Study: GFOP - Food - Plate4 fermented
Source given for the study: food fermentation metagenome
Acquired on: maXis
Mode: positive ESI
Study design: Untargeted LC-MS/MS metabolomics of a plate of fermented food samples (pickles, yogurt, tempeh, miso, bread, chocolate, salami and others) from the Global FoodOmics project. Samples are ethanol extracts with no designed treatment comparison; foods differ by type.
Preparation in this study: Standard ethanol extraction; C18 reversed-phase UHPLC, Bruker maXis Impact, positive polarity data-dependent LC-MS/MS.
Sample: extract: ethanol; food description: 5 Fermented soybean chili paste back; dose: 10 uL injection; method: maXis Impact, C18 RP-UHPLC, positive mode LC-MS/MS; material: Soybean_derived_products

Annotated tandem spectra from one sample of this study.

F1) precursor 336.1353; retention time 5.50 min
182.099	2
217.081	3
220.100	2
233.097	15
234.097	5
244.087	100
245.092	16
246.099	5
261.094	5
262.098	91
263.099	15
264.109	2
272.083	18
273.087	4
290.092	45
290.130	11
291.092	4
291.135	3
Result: C19H18N3O3+; most likely C19H17N3O3 as [M+H]+. No structure assigned. (p = 0.96).
Annotated peaks: m/z 290.130 C18H16N3O+ loss of CH2O2; m/z 272.083 C17H10N3O+ loss of C2H8O2; m/z 262.098 C16H12N3O+ loss of C3H6O2; m/z 244.087 C16H10N3+ loss of C3H8O3; m/z 233.097 C17H13O+

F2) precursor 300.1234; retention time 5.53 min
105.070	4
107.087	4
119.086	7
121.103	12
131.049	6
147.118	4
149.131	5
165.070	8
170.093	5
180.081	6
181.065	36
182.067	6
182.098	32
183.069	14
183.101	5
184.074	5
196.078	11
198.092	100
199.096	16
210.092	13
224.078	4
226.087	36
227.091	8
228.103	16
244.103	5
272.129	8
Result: Ion formula probably C17H18NO4+. (p = 0.88).
Annotated peaks: m/z 272.129 C16H18NO3+ loss of CO; m/z 228.103 C14H14NO2+ loss of C3H4O2; m/z 226.087 C14H12NO2+ loss of C3H6O2; m/z 210.092 C14H12NO+ loss of C3H6O3; m/z 198.092 C13H12NO+; m/z 183.069 C12H9NO+•; m/z 182.098 C13H12N+; m/z 181.065 C13H9O+; m/z 180.081 C13H10N+; m/z 165.070 C13H9+; m/z 147.118 C11H15+; m/z 131.049 C9H7O+; m/z 119.086 C9H11+; m/z 107.087 C8H11+

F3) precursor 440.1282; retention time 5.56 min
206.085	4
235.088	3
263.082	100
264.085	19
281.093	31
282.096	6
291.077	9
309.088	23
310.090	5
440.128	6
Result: C22H22N3O5S+; most likely C22H21N3O5S as [M+H]+. No structure assigned. (p = 0.99).
Ranked candidates for C22H21N3O5S [M+H]+: CSCCC(NC(=O)c1cc2c([nH]c3ccccc32)c(-c2ccc(CO)o2)n1)C(=O)O (in silico) (0.22); none of these (0.78)
Annotated peaks: m/z 440.128 C22H22N3O5S+ precursor; m/z 309.088 C17H13N2O4+; m/z 291.077 C17H11N2O3+; m/z 281.093 C16H13N2O3+; m/z 263.082 C16H11N2O2+

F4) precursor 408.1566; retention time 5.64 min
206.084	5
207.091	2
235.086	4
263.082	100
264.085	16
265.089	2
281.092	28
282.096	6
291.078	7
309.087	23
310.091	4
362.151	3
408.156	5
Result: C22H22N3O5+; most likely C22H21N3O5 as [M+H]+. No structure assigned. (p = 0.93).
Ranked candidates for C22H21N3O5 [M+H]+: CC(C)C(NC(=O)c1cc2c([nH]c3ccccc32)c(-c2ccc(CO)o2)n1)C(=O)O (in silico) (0.23); none of these (0.77)
Annotated peaks: m/z 408.156 C22H22N3O5+ precursor; m/z 309.087 C17H13N2O4+ loss of C5H9NO; m/z 291.078 C17H11N2O3+; m/z 281.092 C16H13N2O3+; m/z 263.082 C16H11N2O2+

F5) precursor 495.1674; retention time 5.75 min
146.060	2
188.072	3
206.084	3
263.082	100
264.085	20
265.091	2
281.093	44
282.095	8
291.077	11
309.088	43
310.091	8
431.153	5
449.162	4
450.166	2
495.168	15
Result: C28H23N4O5+; most likely C28H22N4O5 as [M+H]+. No structure assigned. (p = 0.99).
Ranked candidates for C28H22N4O5 [M+H]+: O=C(NC(Cc1c[nH]c2ccccc12)C(=O)O)c1cc2c([nH]c3ccccc32)c(-c2ccc(CO)o2)n1 (in silico) (0.19); none of these (0.81)
Annotated peaks: m/z 495.168 C28H23N4O5+ precursor; m/z 431.153 C27H19N4O2+ loss of CH2O2 + H2O; m/z 309.088 C17H13N2O4+; m/z 291.077 C17H11N2O3+; m/z 281.093 C16H13N2O3+; m/z 263.082 C16H11N2O2+

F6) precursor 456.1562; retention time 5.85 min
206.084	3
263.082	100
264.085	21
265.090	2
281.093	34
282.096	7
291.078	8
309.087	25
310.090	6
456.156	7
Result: C26H22N3O5+; most likely C26H21N3O5 as [M+H]+. No structure assigned. (p = 0.92).
Ranked candidates for C26H21N3O5 [M+H]+: O=C(NC(Cc1ccccc1)C(=O)O)c1cc2c([nH]c3ccccc32)c(-c2ccc(CO)o2)n1 (in silico) (0.21); none of these (0.79)
Annotated peaks: m/z 456.156 C26H22N3O5+ precursor; m/z 309.087 C17H13N2O4+; m/z 291.078 C17H11N2O3+; m/z 281.093 C16H13N2O3+; m/z 263.082 C16H11N2O2+

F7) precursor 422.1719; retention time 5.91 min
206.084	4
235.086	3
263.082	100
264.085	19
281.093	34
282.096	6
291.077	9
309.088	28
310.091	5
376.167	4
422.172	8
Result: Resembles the [M+H]+ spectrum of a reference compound (CC(C)CC(NC(=O)c1cc(-c2ccccn2)nc2ccccc12)C(=O)O, m/z 364.1656); the precursor differs by +C2H2O2. That gives C23H23N3O5 ([M+H]+). The formula is firmer than the structure.
Annotated peaks: m/z 422.172 C23H24N3O5+ precursor; m/z 376.167 C22H22N3O3+ loss of CH2O2; m/z 309.088 C17H13N2O4+; m/z 291.077 C17H11N2O3+; m/z 281.093 C16H13N2O3+; m/z 263.082 C16H11N2O2+

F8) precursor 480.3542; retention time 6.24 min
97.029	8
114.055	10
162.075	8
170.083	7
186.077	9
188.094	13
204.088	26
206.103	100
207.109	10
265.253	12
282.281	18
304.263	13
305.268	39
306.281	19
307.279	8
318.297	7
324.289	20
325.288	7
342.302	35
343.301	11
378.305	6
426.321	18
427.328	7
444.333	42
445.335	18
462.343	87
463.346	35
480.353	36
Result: C24H50NO8+; most likely C24H49NO8 as [M+H]+. No structure assigned. (p = 0.93).
Annotated peaks: m/z 480.353 C24H50NO8+ precursor; m/z 462.343 C24H48NO7+ loss of H2O; m/z 444.333 C24H46NO6+ loss of 2 H2O; m/z 342.302 C20H40NO3+; m/z 282.281 C18H36NO+; m/z 206.103 C8H16NO5+; m/z 204.088 C8H14NO5+; m/z 186.077 C8H12NO4+; m/z 170.083 C8H12NO3+; m/z 114.055 C5H8NO2+; m/z 97.029 C5H5O2+
